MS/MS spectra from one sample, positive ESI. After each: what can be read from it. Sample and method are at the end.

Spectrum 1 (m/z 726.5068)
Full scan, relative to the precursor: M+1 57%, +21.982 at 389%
(184.073) 999 <C5H15NO4P+>;
(86.096) 36;
(363.205) 18;
(185.078) 17;
(381.426) 16;
(112.113) 15
Assignment: Level 3: PC 32:4 | C40H72NO8P | [M+H]+. Observed at 6.4 min. CE 30.

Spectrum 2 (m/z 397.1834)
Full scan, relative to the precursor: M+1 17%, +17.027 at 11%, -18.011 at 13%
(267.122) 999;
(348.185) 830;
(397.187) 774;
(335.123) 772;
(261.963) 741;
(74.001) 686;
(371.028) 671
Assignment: No annotation. Observed at 6.4 min. CE 30.

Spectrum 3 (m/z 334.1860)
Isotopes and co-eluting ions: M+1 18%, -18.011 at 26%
(97.065) 999 <C6H9O+>;
(113.059) 679 <C6H9O2+>;
(101.059) 615 <C5H9O2+>;
(131.070) 384 <C6H11O3+>;
(115.075) 346 <C6H11O2+>;
(99.044) 332 <C5H7O2+>;
(169.086) 316 <C9H13O3+>;
(111.080) 311 <C7H11O+>;
(95.085) 256 <C7H11+>;
(109.065) 240 <C7H9O+>;
(69.070) 228 <C5H9+>;
(123.080) 219 <C8H11O+>;
(57.033) 169 <C3H5O+>;
(149.060) 161 <C9H9O2+>;
(111.044) 143 <C6H7O2+>;
(137.096) 137 <C9H13O+>;
(59.049) 136 <C3H7O+>;
(55.054) 126 <C4H7+>
Assignment: The ion is C15H28NO7+. Confidence 0.98. Observed at 6.4 min. CE 30.

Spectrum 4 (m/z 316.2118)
(111.044) 999 <C6H7O2+>;
(102.091) 939 <C5H12NO+>;
(88.112) 919 <C5H14N+>;
(63.963) 593
Assignment: The ion is C16H30NO5+. Confidence 0.90. Observed at 6.4 min. CE 30.

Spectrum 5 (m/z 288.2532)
(106.086) 999 <C4H12NO2+>;
(88.075) 335 <C4H10NO+>;
(227.201) 300;
(63.889) 153;
(74.885) 142
Assignment: [M+H]+ of C16H33NO3: Lauryl diethanolamide, CCCCCCCCCCCC(=O)N(CCO)CCO, or an isomer much like it. Class: Fatty Acyls. Confidence 0.98. Observed at 6.4 min. CE 30.
Structure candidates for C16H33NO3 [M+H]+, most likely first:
  Lauryl diethanolamide, CCCCCCCCCCCC(=O)N(CCO)CCO: 0.16
  none of these: 0.84

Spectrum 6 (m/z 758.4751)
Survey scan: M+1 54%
(617.455) 999 <C41H61O4+>;
(119.086) 481 <C9H11+>;
(131.086) 367 <C10H11+>;
(91.054) 326 <C7H7+>;
(333.242) 315 <C21H33O3+>;
(184.074) 289 <C5H15NO4P+>;
(133.101) 278 <C10H13+>;
(117.070) 262 <C9H9+>;
(161.133) 258 <C12H17+>;
(107.085) 243 <C8H11+>;
(93.070) 240 <C7H9+>;
(121.101) 225 <C9H13+>;
(145.101) 212 <C11H13+>;
(95.086) 212 <C7H11+>;
(81.070) 204 <C6H9+>;
(105.070) 186 <C8H9+>;
(618.462) 180;
(102.091) 146 <C5H12NO+>
Assignment: The ion is C43H69NO8P+. Confidence 1.00. Observed at 6.4 min. CE 30.

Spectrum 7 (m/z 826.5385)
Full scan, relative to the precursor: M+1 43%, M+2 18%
(184.073) 999 <C5H15NO4P+>;
(185.077) 18;
(125.000) 17
Assignment: [M+H]+ of PC 40:10, C48H76NO8P. Confidence 0.99. Observed at 6.4 min. CE 30.

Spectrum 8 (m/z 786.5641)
(184.073) 999 <C5H15NO4P+>;
(184.052) 47;
(617.460) 46;
(86.096) 45 <C5H12N+>;
(170.058) 37;
(185.078) 33;
(786.563) 26 <C43H81NO9P+ (precursor)>
Assignment: Ion formula probably C43H81NO9P+. Observed at 6.4 min. CE 30.

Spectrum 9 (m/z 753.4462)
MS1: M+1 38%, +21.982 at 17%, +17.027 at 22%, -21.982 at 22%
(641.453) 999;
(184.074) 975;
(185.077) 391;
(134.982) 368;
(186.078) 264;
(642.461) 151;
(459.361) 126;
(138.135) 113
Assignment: Unassigned. Observed at 6.4 min. CE 30.

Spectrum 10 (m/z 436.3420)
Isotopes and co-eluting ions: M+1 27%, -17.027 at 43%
(149.023) 999 <C8H5O3+>;
(71.085) 119 <C5H11+>;
(289.181) 101;
(215.101) 100;
(354.889) 90
Assignment: The ion is C26H46NO4+. Class: Benzene and substituted derivatives. Confidence 0.95. Observed at 6.4 min. CE 30.

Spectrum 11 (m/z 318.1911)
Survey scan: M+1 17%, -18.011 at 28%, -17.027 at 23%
(99.044) 999 <C5H7O2+>;
(97.065) 678 <C6H9O+>;
(113.060) 505 <C6H9O2+>;
(115.075) 434 <C6H11O2+>;
(101.060) 424 <C5H9O2+>;
(301.295) 339;
(123.080) 255 <C8H11O+>;
(282.984) 246
Assignment: Ion formula probably C15H28NO6+. Confidence 0.87. Observed at 6.4 min. CE 30.

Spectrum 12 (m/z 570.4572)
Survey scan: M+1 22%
(89.060) 999 <C4H9O2+>;
(133.086) 962 <C6H13O3+>;
(88.112) 256;
(246.294) 225;
(73.070) 190;
(177.112) 190 <C8H17O4+>;
(111.989) 185
Assignment: The ion is C29H64NO9+. Class: Organooxygen compounds. Confidence 0.97. Observed at 6.4 min. CE 30.

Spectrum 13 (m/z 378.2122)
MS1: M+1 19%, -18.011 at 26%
(99.044) 999 <C5H7O2+>;
(97.065) 883 <C6H9O+>;
(74.096) 593;
(113.060) 593 <C6H9O2+>;
(57.033) 506 <C3H5O+>;
(261.896) 451
Assignment: The ion is C17H32NO8+. Confidence 0.98. Observed at 6.4 min. CE 30.

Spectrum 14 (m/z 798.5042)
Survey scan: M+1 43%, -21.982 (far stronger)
(615.438) 999;
(146.982) 739 <C2H5NaO4P+>;
(184.073) 571;
(86.096) 232 <C5H12N+>;
(739.428) 205 <C41H65NaO8P+ loss of C3H9N>;
(798.503) 141 <C44H74NNaO8P+ (precursor)>;
(616.441) 121;
(593.455) 117 <C39H61O4+>;
(95.086) 36;
(309.243) 36;
(93.070) 31;
(615.308) 22;
(133.101) 21;
(615.569) 19;
(146.861) 18;
(146.041) 18;
(185.076) 18;
(615.341) 17
Assignment: C44H74NNaO8P+; most likely C44H74NO8P as [M+Na]+. No structure assigned. Class: Glycerophospholipids. Confidence 0.94. Observed at 6.4 min. CE 30.

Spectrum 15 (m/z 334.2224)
(97.065) 999 <C6H9O+>;
(113.060) 753 <C6H9O2+>;
(101.060) 415 <C5H9O2+>;
(144.993) 294;
(61.947) 285;
(93.070) 267 <C7H9+>;
(313.035) 266
Assignment: The ion is C16H32NO6+. Confidence 0.95. Observed at 6.4 min. CE 30.

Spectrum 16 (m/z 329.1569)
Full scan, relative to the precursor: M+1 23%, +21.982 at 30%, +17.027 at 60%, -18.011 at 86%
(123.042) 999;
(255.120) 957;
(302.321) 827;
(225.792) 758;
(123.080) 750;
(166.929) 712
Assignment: Unassigned. Observed at 6.4 min. CE 30.

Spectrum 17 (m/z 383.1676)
(109.101) 999 <C8H13+>;
(123.117) 652 <C9H15+>;
(125.132) 650 <C9H17+>;
(57.070) 631 <C4H9+>;
(102.110) 618;
(355.943) 592;
(97.101) 532 <C7H13+>;
(75.907) 531;
(56.040) 523
Assignment: The ion is C17H28NaO8+. This ion alone may not settle the call. Confidence 0.93. Observed at 6.4 min. CE 30.

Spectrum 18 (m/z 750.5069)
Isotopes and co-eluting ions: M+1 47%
(184.073) 999 <C5H15NO4P+>;
(86.097) 32;
(125.000) 26;
(222.133) 16;
(520.112) 13
Assignment: Level 3: PC 34:6 | C42H72NO8P | [M+H]+. Only the total of carbons and double bonds is known. Observed at 6.5 min. CE 30.

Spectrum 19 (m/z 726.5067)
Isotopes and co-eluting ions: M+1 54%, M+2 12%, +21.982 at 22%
(184.073) 999 <C5H15NO4P+>;
(86.096) 32;
(185.076) 15;
(125.000) 13
Assignment: C40H73NO8P+; most likely C40H72NO8P as [M+H]+. No structure assigned. Class: Glycerophospholipids. Confidence 0.95. Observed at 6.5 min. CE 30.

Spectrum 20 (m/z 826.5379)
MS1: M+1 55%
(184.073) 999 <C5H15NO4P+>;
(185.077) 215;
(186.078) 67;
(125.000) 28
Assignment: [M+H]+ of PC 40:10, C48H76NO8P. Confidence 0.98. Observed at 6.5 min. CE 30.

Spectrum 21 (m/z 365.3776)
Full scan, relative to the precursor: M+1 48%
(95.085) 999 <C7H11+>;
(109.100) 834 <C8H13+>;
(111.116) 788 <C8H15+>;
(213.986) 651;
(96.882) 562
Assignment: The ion is C25H49O+. This ion alone may not settle the call. Confidence 0.95. Observed at 6.5 min. CE 30.

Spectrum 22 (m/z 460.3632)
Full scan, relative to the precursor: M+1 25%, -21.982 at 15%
(159.065) 999 <C7H11O4+>;
(383.315) 619 <C23H43O4+ loss of C2H7NO2>;
(71.085) 52 <C5H11+>;
(95.085) 51 <C7H11+>;
(57.070) 46 <C4H9+>;
(267.268) 46 <C18H35O+>;
(57.033) 44 <C3H5O+>;
(109.101) 41 <C8H13+>;
(85.101) 40;
(97.101) 36;
(117.054) 35;
(88.112) 31;
(123.117) 29;
(384.321) 28;
(83.085) 27;
(81.070) 26;
(102.128) 23;
(111.116) 23
Assignment: The ion is C25H50NO6+. Class: Glycerolipids. Confidence 0.99. Observed at 6.5 min. CE 30.

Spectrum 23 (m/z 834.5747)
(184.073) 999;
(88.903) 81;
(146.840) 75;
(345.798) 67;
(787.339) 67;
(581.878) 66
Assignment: Unknown. Observed at 6.5 min. CE 30.

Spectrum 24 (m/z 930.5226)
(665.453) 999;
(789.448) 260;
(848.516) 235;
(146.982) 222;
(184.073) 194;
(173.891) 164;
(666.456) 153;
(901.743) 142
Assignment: No annotation. Observed at 6.5 min. CE 30.

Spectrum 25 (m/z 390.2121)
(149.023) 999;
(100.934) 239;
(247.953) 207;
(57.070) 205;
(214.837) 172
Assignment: No annotation. Observed at 6.5 min. CE 30.

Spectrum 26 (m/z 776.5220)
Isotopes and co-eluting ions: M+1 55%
(184.073) 999 <C5H15NO4P+>;
(86.096) 36;
(125.000) 19;
(185.076) 13;
(776.521) 11 <C44H75NO8P+ (precursor)>
Assignment: C44H75NO8P+; most likely C44H74NO8P as [M+H]+. No structure assigned. Class: Glycerophospholipids. Confidence 0.98. Observed at 6.5 min. CE 30.

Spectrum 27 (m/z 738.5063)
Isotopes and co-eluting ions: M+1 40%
(184.073) 999 <C5H15NO4P+>;
(86.096) 28;
(124.999) 17;
(185.077) 12
Assignment: C41H73NO8P+; most likely C41H72NO8P as [M+H]+. No structure assigned. Class: Glycerophospholipids. Confidence 0.99. Observed at 6.5 min. CE 30.

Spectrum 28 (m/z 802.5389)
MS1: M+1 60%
(184.073) 999 <C5H15NO4P+>;
(86.096) 28;
(125.000) 24;
(185.078) 18;
(509.505) 12;
(99.065) 12
Assignment: [M+H]+ of PC 38:8, C46H76NO8P (rule-based lipid annotation). Only the total of carbons and double bonds is known. Observed at 6.5 min. CE 30.

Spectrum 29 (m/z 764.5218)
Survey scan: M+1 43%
(184.073) 999 <C5H15NO4P+>;
(86.096) 26;
(125.000) 20;
(185.077) 17;
(528.107) 12;
(596.772) 12;
(390.473) 11;
(101.116) 10;
(212.813) 10
Assignment: The ion is C43H75NO8P+. Class: Glycerophospholipids. Confidence 0.99. Observed at 6.5 min. CE 30.

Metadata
Organism: Caenorhabditis elegans
Acquired on: Thermo Orbitrap ID-X Tribrid
Study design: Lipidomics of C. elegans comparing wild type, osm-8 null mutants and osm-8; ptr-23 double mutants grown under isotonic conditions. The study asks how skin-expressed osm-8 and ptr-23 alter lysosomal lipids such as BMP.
This injection: material: whole worms (day 1 adults); medium: NGM plates with OP50, 51 mM NaCl; method: positive mode lipidomics, C18; genotype: wild type; time: day 1 adult
Project: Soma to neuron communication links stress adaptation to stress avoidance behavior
